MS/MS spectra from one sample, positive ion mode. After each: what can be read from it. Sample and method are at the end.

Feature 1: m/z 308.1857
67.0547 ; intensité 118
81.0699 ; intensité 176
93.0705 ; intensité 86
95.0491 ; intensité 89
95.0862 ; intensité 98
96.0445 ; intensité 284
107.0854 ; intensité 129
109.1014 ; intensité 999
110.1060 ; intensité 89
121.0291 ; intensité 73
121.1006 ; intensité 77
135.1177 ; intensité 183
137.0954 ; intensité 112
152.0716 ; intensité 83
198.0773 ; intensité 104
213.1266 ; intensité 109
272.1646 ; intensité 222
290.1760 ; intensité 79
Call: Ion C17H26NO4+, likely [M+H]+ of C17H25NO4; structure open. Retention 452 s.
Peak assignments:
- m/z 290.1760 C17H24NO3+ loss of H2O
- m/z 272.1646 C17H22NO2+ loss of 2 H2O
- m/z 213.1266 C15H17O+ loss of C2H9NO3
- m/z 198.0773 C9H12NO4+ loss of C8H14
- m/z 152.0716 C8H10NO2+ loss of C9H16O2
- m/z 137.0954 C9H13O+ loss of C8H13NO3
- m/z 135.1177 C10H15+ loss of C7H11NO4
- m/z 121.1006 C9H13+ loss of C8H13NO4
- m/z 121.0291 C7H5O2+ loss of C10H21NO2
- m/z 109.1014 C8H13+ loss of C9H13NO4
- m/z 107.0854 C8H11+
- m/z 96.0445 C5H6NO+
- m/z 95.0862 C7H11+
- m/z 95.0491 C6H7O+
- m/z 93.0705 C7H9+
- m/z 81.0699 C6H9+
- m/z 67.0547 C5H7+
Chance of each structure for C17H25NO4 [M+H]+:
- 35% 9-Methylstreptimidone, CC=CC(C)=CC(C)C(=O)CC(O)CC1CC(=O)NC(=O)C1
- 20% C=CC(C)=CC(C)C(=O)C(C)C(O)CC1CC(=O)NC(=O)C1
- 4% Antibiotic S 632-C, CC=CC(C)=CC(C)C(=O)CC1CC(CC(N)=O)CC(=O)O1
- 41% other

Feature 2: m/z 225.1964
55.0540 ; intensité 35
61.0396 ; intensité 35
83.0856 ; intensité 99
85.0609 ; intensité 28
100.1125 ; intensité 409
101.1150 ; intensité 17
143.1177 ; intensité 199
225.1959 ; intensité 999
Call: C13H24N2O, seen as [M+H]+; assigned to Dicyclohexylurea, O=C(NC1CCCCC1)NC1CCCCC1. Likely class: Organic carbonic acids and derivatives. Retention 479 s.
Peak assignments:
- m/z 225.1959 precursor
- m/z 143.1177 C7H15N2O+ loss of C6H10
- m/z 100.1125 C6H14N+ loss of C7H11NO
- m/z 83.0856 C6H11+ loss of C7H14N2O
- m/z 55.0540 C4H7+ loss of C9H18N2O
Chance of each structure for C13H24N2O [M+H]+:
- 98% Dicyclohexylurea, O=C(NC1CCCCC1)NC1CCCCC1
- 2% other

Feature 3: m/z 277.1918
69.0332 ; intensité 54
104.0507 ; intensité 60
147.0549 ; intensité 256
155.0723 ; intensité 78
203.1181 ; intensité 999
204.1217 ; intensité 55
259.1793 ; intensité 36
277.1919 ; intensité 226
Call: Ion C16H25N2O2+, likely [M+H]+ of C16H24N2O2; structure open. Retention 414 s.
Peak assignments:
- m/z 277.1919 precursor
- m/z 203.1181 C12H15N2O+ loss of C4H10O
- m/z 147.0549 C8H7N2O+ loss of C8H18O
- m/z 69.0332 C4H5O+
Chance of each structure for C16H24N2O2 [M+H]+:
- 14% CCCCN(CCCC)C(=N)c1ccccc1C(=O)O (in silico)
- 5% CCCCN(C=Nc1ccccc1C(=O)O)CCCC (in silico)
- 4% 3,3-dibutoxyisoindol-1-amine, CCCCOC1(OCCCC)N=C(N)c2ccccc21
- 77% other

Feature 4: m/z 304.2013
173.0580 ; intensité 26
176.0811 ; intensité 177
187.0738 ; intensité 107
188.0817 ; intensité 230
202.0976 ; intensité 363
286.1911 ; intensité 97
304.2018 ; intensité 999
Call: Ion C17H26N3O2+, likely [M+H]+ of C17H25N3O2; structure open. Retention 405 s.
Peak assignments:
- m/z 304.2018 precursor
- m/z 286.1911 C17H24N3O+ loss of H2O
- m/z 202.0976 C11H12N3O+ loss of C6H14O
- m/z 188.0817 C10H10N3O+ loss of C7H16O
- m/z 187.0738 C10H9N3O+•
- m/z 176.0811 C9H10N3O+ loss of C8H16O

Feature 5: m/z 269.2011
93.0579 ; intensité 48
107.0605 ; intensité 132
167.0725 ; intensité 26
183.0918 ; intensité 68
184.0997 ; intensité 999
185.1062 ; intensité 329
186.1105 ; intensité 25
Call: [M+H]+ of 6PPD (C18H24N2); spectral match. CC(C)CC(C)Nc1ccc(Nc2ccccc2)cc1 No standard was run, so an isomer is possible. Retention 474 s.
Peak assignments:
- m/z 185.1062 C12H13N2+ loss of C6H12
- m/z 184.0997 C12H12N2+•
- m/z 183.0918 C12H11N2+ loss of C6H14
- m/z 107.0605 C6H7N2+ loss of C12H18

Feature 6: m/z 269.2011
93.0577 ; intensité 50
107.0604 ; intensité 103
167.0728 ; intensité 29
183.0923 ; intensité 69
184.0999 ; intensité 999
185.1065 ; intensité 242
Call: Level 2: 6PPD | C18H24N2 | [M+H]+ | CC(C)CC(C)Nc1ccc(Nc2ccccc2)cc1. Retention 475 s.
Peak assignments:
- m/z 185.1065 C12H13N2+ loss of C6H12
- m/z 184.0999 C12H12N2+•
- m/z 183.0923 C12H11N2+ loss of C6H14
- m/z 107.0604 C6H7N2+ loss of C12H18

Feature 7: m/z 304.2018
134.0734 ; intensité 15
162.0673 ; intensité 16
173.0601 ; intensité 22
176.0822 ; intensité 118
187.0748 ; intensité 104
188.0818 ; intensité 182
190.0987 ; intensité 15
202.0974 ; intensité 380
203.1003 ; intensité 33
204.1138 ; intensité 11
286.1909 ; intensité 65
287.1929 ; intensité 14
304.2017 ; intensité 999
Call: Ion C17H26N3O2+, likely [M+H]+ of C17H25N3O2; structure open. Retention 406 s.
Peak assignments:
- m/z 304.2017 precursor
- m/z 286.1909 C17H24N3O+ loss of H2O
- m/z 202.0974 C11H12N3O+ loss of C6H14O
- m/z 188.0818 C10H10N3O+ loss of C7H16O
- m/z 187.0748 C12H11O2+ loss of C5H15N3
- m/z 176.0822 C9H10N3O+ loss of C8H16O
- m/z 173.0601 C11H9O2+ loss of C6H17N3

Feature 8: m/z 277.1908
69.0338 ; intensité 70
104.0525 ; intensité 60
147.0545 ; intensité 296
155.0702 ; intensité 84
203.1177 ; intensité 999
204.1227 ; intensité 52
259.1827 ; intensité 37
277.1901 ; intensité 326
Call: Ion C16H25N2O2+, likely [M+H]+ of C16H24N2O2; structure open. Retention 415 s.
Peak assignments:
- m/z 277.1901 precursor
- m/z 203.1177 C12H15N2O+ loss of C4H10O
- m/z 147.0545 C8H7N2O+ loss of C8H18O
- m/z 69.0338 C4H5O+
Chance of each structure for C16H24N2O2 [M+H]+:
- 14% CCCCN(CCCC)C(=N)c1ccccc1C(=O)O (in silico)
- 5% CCCCN(C=Nc1ccccc1C(=O)O)CCCC (in silico)
- 4% 3,3-dibutoxyisoindol-1-amine, CCCCOC1(OCCCC)N=C(N)c2ccccc21
- 77% other

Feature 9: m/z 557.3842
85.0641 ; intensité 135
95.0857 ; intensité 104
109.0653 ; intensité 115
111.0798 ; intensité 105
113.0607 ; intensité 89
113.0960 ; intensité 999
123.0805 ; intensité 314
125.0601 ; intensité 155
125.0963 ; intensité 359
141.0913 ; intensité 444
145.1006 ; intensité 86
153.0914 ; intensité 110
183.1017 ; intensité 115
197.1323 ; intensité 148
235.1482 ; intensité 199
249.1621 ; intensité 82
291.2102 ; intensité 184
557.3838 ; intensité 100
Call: The ion is C34H53O6+. Retention 485 s.
Peak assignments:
- m/z 557.3838 precursor
- m/z 291.2102 C22H27+
- m/z 235.1482 C18H19+
- m/z 197.1323 C15H17+
- m/z 183.1017 C10H15O3+
- m/z 153.0914 C9H13O2+
- m/z 145.1006 C11H13+
- m/z 141.0913 C8H13O2+
- m/z 125.0963 C8H13O+
- m/z 125.0601 C7H9O2+
- m/z 123.0805 C8H11O+
- m/z 113.0960 C7H13O+
- m/z 113.0607 C6H9O2+
- m/z 111.0798 C7H11O+
- m/z 109.0653 C7H9O+
- m/z 95.0857 C7H11+
- m/z 85.0641 C5H9O+

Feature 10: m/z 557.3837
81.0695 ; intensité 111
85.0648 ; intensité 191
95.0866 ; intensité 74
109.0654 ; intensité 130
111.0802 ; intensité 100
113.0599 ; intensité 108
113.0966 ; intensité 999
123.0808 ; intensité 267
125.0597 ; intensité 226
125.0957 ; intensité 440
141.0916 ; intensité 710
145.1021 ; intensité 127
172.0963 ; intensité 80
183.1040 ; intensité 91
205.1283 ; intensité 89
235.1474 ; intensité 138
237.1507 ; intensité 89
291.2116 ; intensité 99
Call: The ion is C34H53O6+. Retention 484 s.
Peak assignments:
- m/z 291.2116 C22H27+
- m/z 235.1474 C18H19+
- m/z 145.1021 C11H13+
- m/z 141.0916 C8H13O2+
- m/z 125.0957 C8H13O+
- m/z 125.0597 C7H9O2+
- m/z 123.0808 C8H11O+
- m/z 113.0966 C7H13O+
- m/z 113.0599 C6H9O2+
- m/z 111.0802 C7H11O+
- m/z 109.0654 C7H9O+
- m/z 85.0648 C5H9O+
- m/z 81.0695 C6H9+

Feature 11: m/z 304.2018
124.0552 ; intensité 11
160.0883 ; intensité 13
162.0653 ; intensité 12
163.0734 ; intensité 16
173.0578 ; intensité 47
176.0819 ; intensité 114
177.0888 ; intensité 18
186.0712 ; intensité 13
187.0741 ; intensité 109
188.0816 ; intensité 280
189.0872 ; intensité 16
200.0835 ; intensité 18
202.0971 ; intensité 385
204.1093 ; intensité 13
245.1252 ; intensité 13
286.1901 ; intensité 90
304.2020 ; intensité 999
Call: Ion C17H26N3O2+, likely [M+H]+ of C17H25N3O2; structure open. Retention 405 s.
Peak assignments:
- m/z 304.2020 precursor
- m/z 286.1901 C17H24N3O+ loss of H2O
- m/z 202.0971 C11H12N3O+ loss of C6H14O
- m/z 188.0816 C10H10N3O+ loss of C7H16O
- m/z 187.0741 C10H9N3O+•
- m/z 176.0819 C9H10N3O+ loss of C8H16O
- m/z 173.0578 C9H7N3O+•

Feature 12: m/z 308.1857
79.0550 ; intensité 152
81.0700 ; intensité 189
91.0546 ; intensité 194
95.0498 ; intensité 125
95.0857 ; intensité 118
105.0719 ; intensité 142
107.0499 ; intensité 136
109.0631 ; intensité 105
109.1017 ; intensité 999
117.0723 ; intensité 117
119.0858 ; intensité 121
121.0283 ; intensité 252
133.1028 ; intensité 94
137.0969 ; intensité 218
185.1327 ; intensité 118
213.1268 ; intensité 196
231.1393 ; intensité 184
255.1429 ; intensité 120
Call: The ion is C17H26NO4+. Retention 448 s.
Peak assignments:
- m/z 231.1393 C15H19O2+ loss of C2H7NO2
- m/z 213.1268 C15H17O+ loss of C2H9NO3
- m/z 185.1327 C14H17+ loss of C3H9NO4
- m/z 137.0969 C9H13O+ loss of C8H13NO3
- m/z 121.0283 C7H5O2+ loss of C10H21NO2
- m/z 119.0858 C9H11+ loss of C8H15NO4
- m/z 109.1017 C8H13+ loss of C9H13NO4
- m/z 107.0499 C7H7O+
- m/z 95.0857 C7H11+
- m/z 95.0498 C6H7O+
- m/z 91.0546 C7H7+
- m/z 81.0700 C6H9+
- m/z 79.0550 C6H7+

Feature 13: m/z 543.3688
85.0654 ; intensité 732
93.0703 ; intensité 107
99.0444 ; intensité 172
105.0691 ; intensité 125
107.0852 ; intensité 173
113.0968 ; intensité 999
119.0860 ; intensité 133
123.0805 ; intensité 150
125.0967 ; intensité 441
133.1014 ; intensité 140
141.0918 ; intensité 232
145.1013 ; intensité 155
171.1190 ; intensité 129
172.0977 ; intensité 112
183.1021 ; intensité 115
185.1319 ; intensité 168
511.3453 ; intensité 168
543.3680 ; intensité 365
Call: The ion is C33H51O6+. Retention 505 s.
Peak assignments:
- m/z 543.3680 precursor
- m/z 511.3453 C32H47O5+ loss of CH4O
- m/z 185.1319 C14H17+
- m/z 183.1021 C10H15O3+
- m/z 145.1013 C11H13+
- m/z 141.0918 C8H13O2+
- m/z 133.1014 C10H13+
- m/z 125.0967 C8H13O+
- m/z 123.0805 C8H11O+
- m/z 119.0860 C9H11+
- m/z 113.0968 C7H13O+
- m/z 107.0852 C8H11+
- m/z 105.0691 C8H9+
- m/z 99.0444 C5H7O2+
- m/z 93.0703 C7H9+
- m/z 85.0654 C5H9O+

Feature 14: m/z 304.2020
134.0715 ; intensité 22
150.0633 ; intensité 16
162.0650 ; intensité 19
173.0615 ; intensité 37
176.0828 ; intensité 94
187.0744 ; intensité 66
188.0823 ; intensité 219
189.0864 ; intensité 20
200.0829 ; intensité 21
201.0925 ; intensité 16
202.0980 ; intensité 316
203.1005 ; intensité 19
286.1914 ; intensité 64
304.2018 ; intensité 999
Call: Ion C17H26N3O2+, likely [M+H]+ of C17H25N3O2; structure open. Retention 406 s.
Peak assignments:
- m/z 304.2018 precursor
- m/z 286.1914 C17H24N3O+ loss of H2O
- m/z 202.0980 C11H12N3O+ loss of C6H14O
- m/z 188.0823 C10H10N3O+ loss of C7H16O
- m/z 187.0744 C12H11O2+ loss of C5H15N3
- m/z 176.0828 C9H10N3O+ loss of C8H16O
- m/z 134.0715 C7H8N3+ loss of C10H18O2

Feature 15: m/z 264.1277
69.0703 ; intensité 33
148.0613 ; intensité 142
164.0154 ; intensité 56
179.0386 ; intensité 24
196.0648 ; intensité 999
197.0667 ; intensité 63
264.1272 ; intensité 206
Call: Ion C12H18N5S+, likely [M+H]+ of C12H17N5S; structure open. Retention 401 s.
Peak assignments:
- m/z 264.1272 precursor
- m/z 196.0648 C7H10N5S+ loss of C5H8
- m/z 148.0613 C6H6N5+ loss of C6H12S
Chance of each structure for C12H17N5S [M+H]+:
- 48% CSc1nc(NCC=C(C)C)c2ncn(C)c2n1
- 5% CSc1nc(NCC=C(C)C)c2c(ncn2C)n1
- 3% CSc1nc(NCC=C(C)C)c2n[nH]c(C)c2n1
- 3% CSc1nc(NCC=C(C)C)c2[nH]c(C)nc2n1 (in silico)
- 41% other

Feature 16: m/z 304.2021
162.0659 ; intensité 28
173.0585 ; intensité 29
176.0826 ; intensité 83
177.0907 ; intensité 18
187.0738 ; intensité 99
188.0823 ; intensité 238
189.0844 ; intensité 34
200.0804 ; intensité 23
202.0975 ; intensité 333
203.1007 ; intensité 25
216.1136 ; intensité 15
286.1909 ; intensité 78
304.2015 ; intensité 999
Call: Ion C17H26N3O2+, likely [M+H]+ of C17H25N3O2; structure open. Retention 405 s.
Peak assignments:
- m/z 304.2015 precursor
- m/z 286.1909 C17H24N3O+ loss of H2O
- m/z 216.1136 C12H14N3O+ loss of C5H12O
- m/z 202.0975 C11H12N3O+ loss of C6H14O
- m/z 188.0823 C10H10N3O+ loss of C7H16O
- m/z 187.0738 C10H9N3O+•
- m/z 177.0907 C11H13O2+ loss of C6H13N3
- m/z 176.0826 C9H10N3O+ loss of C8H16O
- m/z 162.0659 C8H8N3O+ loss of C9H18O

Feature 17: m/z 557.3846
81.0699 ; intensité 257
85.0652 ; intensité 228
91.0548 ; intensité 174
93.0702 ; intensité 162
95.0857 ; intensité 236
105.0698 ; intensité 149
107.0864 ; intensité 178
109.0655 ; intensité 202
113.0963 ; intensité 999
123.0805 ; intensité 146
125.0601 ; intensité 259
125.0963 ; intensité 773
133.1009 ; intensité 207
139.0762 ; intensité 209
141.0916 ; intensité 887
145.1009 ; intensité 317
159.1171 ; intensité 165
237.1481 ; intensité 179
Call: The ion is C34H53O6+. Retention 505 s.
Peak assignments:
- m/z 237.1481 C14H21O3+
- m/z 159.1171 C12H15+
- m/z 145.1009 C11H13+
- m/z 141.0916 C8H13O2+
- m/z 139.0762 C8H11O2+
- m/z 133.1009 C10H13+
- m/z 125.0963 C8H13O+
- m/z 125.0601 C7H9O2+
- m/z 123.0805 C8H11O+
- m/z 113.0963 C7H13O+
- m/z 109.0655 C7H9O+
- m/z 107.0864 C8H11+
- m/z 105.0698 C8H9+
- m/z 95.0857 C7H11+
- m/z 93.0702 C7H9+
- m/z 91.0548 C7H7+
- m/z 85.0652 C5H9O+
- m/z 81.0699 C6H9+

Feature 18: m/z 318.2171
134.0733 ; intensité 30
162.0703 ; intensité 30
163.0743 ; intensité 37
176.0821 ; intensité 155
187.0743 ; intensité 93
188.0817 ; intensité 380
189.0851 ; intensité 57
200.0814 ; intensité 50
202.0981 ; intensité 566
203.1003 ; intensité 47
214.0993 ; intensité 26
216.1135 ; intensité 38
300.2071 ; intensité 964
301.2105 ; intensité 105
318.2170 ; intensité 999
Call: Ion C18H28N3O2+, likely [M+H]+ of C18H27N3O2; structure open. Retention 430 s.
Peak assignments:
- m/z 318.2170 precursor
- m/z 300.2071 C18H26N3O+ loss of H2O
- m/z 202.0981 C11H12N3O+ loss of C7H16O
- m/z 188.0817 C10H10N3O+ loss of C8H18O
- m/z 176.0821 C9H10N3O+ loss of C9H18O

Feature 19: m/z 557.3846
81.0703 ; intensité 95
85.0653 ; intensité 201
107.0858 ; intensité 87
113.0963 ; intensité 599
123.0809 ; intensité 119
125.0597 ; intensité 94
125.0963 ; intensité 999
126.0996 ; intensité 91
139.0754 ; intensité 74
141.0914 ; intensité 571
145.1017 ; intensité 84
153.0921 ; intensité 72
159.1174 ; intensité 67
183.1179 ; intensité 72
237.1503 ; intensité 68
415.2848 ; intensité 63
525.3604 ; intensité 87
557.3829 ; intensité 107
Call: The ion is C34H53O6+. Retention 504 s.
Peak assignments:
- m/z 557.3829 precursor
- m/z 525.3604 C33H49O5+ loss of CH4O
- m/z 415.2848 C26H39O4+ loss of C8H14O2
- m/z 183.1179 C14H15+
- m/z 159.1174 C12H15+
- m/z 145.1017 C11H13+
- m/z 141.0914 C8H13O2+
- m/z 139.0754 C8H11O2+
- m/z 125.0963 C8H13O+
- m/z 125.0597 C7H9O2+
- m/z 123.0809 C8H11O+
- m/z 113.0963 C7H13O+
- m/z 107.0858 C8H11+
- m/z 85.0653 C5H9O+
- m/z 81.0703 C6H9+

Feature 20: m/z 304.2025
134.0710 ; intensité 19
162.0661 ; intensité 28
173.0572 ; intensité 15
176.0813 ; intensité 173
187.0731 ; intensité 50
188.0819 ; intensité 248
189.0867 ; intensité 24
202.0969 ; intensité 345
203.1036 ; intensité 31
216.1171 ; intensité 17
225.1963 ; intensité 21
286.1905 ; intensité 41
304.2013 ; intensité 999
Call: Ion C17H26N3O2+, likely [M+H]+ of C17H25N3O2; structure open. Retention 407 s.
Peak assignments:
- m/z 304.2013 precursor
- m/z 286.1905 C17H24N3O+ loss of H2O
- m/z 202.0969 C11H12N3O+ loss of C6H14O
- m/z 188.0819 C10H10N3O+ loss of C7H16O
- m/z 187.0731 C10H9N3O+•
- m/z 176.0813 C9H10N3O+ loss of C8H16O
- m/z 162.0661 C8H8N3O+ loss of C9H18O
- m/z 134.0710 C7H8N3+ loss of C10H18O2

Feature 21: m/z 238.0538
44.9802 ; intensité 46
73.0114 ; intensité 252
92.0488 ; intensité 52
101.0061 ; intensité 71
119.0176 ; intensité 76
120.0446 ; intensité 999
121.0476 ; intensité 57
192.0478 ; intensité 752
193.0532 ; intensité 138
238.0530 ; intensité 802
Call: Ion C11H12NO3S+, likely [M+H]+ of C11H11NO3S; structure open. Retention 460 s.
Peak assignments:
- m/z 238.0530 precursor
- m/z 192.0478 C10H10NOS+ loss of CH2O2
- m/z 120.0446 C7H6NO+ loss of C4H6O2S
- m/z 101.0061 C4H5OS+ loss of C7H7NO2
- m/z 92.0488 C6H6N+ loss of C5H6O3S
- m/z 73.0114 C3H5S+ loss of C8H7NO3
- m/z 44.9802 CHS+ loss of C10H11NO3
Chance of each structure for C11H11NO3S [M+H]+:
- 46% 4-Methylaeruginoic acid, CC1(C(=O)O)CSC(c2ccccc2O)=N1
- 54% other

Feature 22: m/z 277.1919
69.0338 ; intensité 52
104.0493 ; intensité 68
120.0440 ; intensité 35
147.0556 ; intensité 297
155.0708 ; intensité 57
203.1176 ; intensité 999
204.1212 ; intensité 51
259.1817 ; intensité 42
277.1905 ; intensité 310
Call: Ion C16H25N2O2+, likely [M+H]+ of C16H24N2O2; structure open. Retention 414 s.
Peak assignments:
- m/z 277.1905 precursor
- m/z 259.1817 C16H23N2O+ loss of H2O
- m/z 203.1176 C12H15N2O+ loss of C4H10O
- m/z 147.0556 C8H7N2O+ loss of C8H18O
- m/z 104.0493 C7H6N+ loss of C9H19NO2
- m/z 69.0338 C4H5O+
Chance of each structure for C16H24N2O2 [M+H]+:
- 14% CCCCN(CCCC)C(=N)c1ccccc1C(=O)O (in silico)
- 5% CCCCN(C=Nc1ccccc1C(=O)O)CCCC (in silico)
- 4% 3,3-dibutoxyisoindol-1-amine, CCCCOC1(OCCCC)N=C(N)c2ccccc21
- 77% other

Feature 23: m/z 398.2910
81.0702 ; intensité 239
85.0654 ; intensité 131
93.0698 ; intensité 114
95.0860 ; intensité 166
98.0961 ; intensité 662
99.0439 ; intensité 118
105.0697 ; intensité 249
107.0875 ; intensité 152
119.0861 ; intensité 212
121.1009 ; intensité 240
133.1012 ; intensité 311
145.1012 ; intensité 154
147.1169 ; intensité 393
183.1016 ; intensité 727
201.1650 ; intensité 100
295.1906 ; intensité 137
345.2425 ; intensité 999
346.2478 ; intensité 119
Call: The ion is C22H40NO5+. Retention 466 s.
Peak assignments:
- m/z 345.2425 C22H33O3+ loss of 2 H2O + NH3
- m/z 295.1906 C17H27O4+ loss of C5H13NO
- m/z 201.1650 C15H21+ loss of C7H19NO5
- m/z 183.1016 C10H15O3+
- m/z 147.1169 C11H15+
- m/z 145.1012 C11H13+
- m/z 133.1012 C10H13+
- m/z 121.1009 C9H13+
- m/z 119.0861 C9H11+
- m/z 105.0697 C8H9+
- m/z 99.0439 C5H7O2+
- m/z 95.0860 C7H11+
- m/z 93.0698 C7H9+
- m/z 85.0654 C5H9O+
- m/z 81.0702 C6H9+

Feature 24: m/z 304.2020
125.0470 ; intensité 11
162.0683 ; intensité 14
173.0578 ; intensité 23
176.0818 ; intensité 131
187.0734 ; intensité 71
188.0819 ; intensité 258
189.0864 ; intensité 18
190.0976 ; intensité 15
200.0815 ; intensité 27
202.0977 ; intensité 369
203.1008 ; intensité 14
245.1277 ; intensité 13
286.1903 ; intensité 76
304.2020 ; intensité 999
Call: Ion C17H26N3O2+, likely [M+H]+ of C17H25N3O2; structure open. Retention 406 s.
Peak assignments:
- m/z 304.2020 precursor
- m/z 286.1903 C17H24N3O+ loss of H2O
- m/z 202.0977 C11H12N3O+ loss of C6H14O
- m/z 188.0819 C10H10N3O+ loss of C7H16O
- m/z 187.0734 C10H9N3O+•
- m/z 176.0818 C9H10N3O+ loss of C8H16O

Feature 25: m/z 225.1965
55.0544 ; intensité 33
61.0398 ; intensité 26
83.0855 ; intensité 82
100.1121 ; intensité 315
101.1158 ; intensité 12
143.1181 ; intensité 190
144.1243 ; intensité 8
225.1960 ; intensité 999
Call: C13H24N2O, seen as [M+H]+; assigned to Dicyclohexylurea, O=C(NC1CCCCC1)NC1CCCCC1. Retention 480 s.
Peak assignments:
- m/z 225.1960 precursor
- m/z 143.1181 C7H15N2O+ loss of C6H10
- m/z 100.1121 C6H14N+ loss of C7H11NO
- m/z 83.0855 C6H11+ loss of C7H14N2O
- m/z 55.0544 C4H7+ loss of C9H18N2O
Chance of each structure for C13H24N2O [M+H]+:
- 98% Dicyclohexylurea, O=C(NC1CCCCC1)NC1CCCCC1
- 2% other

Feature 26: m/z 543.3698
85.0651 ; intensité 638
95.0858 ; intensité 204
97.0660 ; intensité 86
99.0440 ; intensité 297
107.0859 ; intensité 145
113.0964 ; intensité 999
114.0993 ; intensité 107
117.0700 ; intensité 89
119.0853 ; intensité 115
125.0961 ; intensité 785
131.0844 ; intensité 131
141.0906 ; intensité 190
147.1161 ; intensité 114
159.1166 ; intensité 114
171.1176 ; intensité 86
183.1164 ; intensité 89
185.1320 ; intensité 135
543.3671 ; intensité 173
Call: The ion is C33H51O6+. Retention 501 s.
Peak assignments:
- m/z 543.3671 precursor
- m/z 185.1320 C14H17+
- m/z 183.1164 C14H15+
- m/z 171.1176 C13H15+
- m/z 159.1166 C12H15+
- m/z 147.1161 C11H15+
- m/z 141.0906 C8H13O2+
- m/z 125.0961 C8H13O+
- m/z 119.0853 C9H11+
- m/z 117.0700 C9H9+
- m/z 113.0964 C7H13O+
- m/z 107.0859 C8H11+
- m/z 99.0440 C5H7O2+
- m/z 95.0858 C7H11+
- m/z 85.0651 C5H9O+

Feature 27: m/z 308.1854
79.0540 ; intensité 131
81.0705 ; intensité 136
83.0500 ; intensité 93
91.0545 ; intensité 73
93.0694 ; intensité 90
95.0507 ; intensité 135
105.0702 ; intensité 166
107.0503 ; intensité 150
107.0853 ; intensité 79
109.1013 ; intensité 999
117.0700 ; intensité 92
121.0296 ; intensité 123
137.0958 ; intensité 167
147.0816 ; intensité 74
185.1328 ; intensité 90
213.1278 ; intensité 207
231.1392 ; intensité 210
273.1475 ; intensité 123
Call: The ion is C17H26NO4+. Retention 449 s.
Peak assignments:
- m/z 273.1475 C17H21O3+ loss of H2O + NH3
- m/z 231.1392 C15H19O2+ loss of C2H7NO2
- m/z 213.1278 C15H17O+ loss of C2H9NO3
- m/z 185.1328 C14H17+ loss of C3H9NO4
- m/z 137.0958 C9H13O+ loss of C8H13NO3
- m/z 117.0700 C9H9+ loss of C8H17NO4
- m/z 109.1013 C8H13+ loss of C9H13NO4
- m/z 107.0853 C8H11+
- m/z 105.0702 C8H9+
- m/z 93.0694 C7H9+
- m/z 91.0545 C7H7+
- m/z 83.0500 C5H7O+
- m/z 81.0705 C6H9+
- m/z 79.0540 C6H7+

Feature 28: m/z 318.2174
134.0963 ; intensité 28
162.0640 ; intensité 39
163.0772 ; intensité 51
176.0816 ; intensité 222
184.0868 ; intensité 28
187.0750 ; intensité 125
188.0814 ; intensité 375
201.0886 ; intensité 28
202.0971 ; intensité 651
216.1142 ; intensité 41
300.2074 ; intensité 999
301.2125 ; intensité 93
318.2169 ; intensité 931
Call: Ion C18H28N3O2+, likely [M+H]+ of C18H27N3O2; structure open. Retention 430 s.
Peak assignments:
- m/z 318.2169 precursor
- m/z 300.2074 C18H26N3O+ loss of H2O
- m/z 202.0971 C11H12N3O+ loss of C7H16O
- m/z 188.0814 C10H10N3O+ loss of C8H18O
- m/z 187.0750 C12H11O2+ loss of C6H17N3
- m/z 176.0816 C9H10N3O+ loss of C9H18O

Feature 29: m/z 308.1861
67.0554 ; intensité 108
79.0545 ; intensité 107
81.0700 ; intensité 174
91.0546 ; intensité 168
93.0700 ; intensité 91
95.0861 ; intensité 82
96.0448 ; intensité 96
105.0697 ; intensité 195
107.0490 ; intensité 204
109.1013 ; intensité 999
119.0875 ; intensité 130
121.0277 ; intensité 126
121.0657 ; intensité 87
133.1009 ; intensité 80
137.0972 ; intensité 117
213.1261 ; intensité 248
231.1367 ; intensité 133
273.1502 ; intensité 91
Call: The ion is C17H26NO4+. Retention 448 s.
Peak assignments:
- m/z 273.1502 C17H21O3+ loss of H2O + NH3
- m/z 231.1367 C15H19O2+ loss of C2H7NO2
- m/z 213.1261 C15H17O+ loss of C2H9NO3
- m/z 137.0972 C9H13O+ loss of C8H13NO3
- m/z 133.1009 C10H13+ loss of C7H13NO4
- m/z 121.0657 C8H9O+ loss of C9H17NO3
- m/z 121.0277 C7H5O2+ loss of C10H21NO2
- m/z 109.1013 C8H13+ loss of C9H13NO4
- m/z 107.0490 C7H7O+
- m/z 105.0697 C8H9+
- m/z 96.0448 C5H6NO+
- m/z 95.0861 C7H11+
- m/z 93.0700 C7H9+
- m/z 91.0546 C7H7+
- m/z 81.0700 C6H9+
- m/z 79.0545 C6H7+

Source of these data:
Species: Streptomyces sp. BRA-346
Mass spectrometer: ESI-qQTOF Impact II
This injection: method: positive mode UPLC-MS/MS; medium: ISP2; extract: ethyl acetate crude extract
Project: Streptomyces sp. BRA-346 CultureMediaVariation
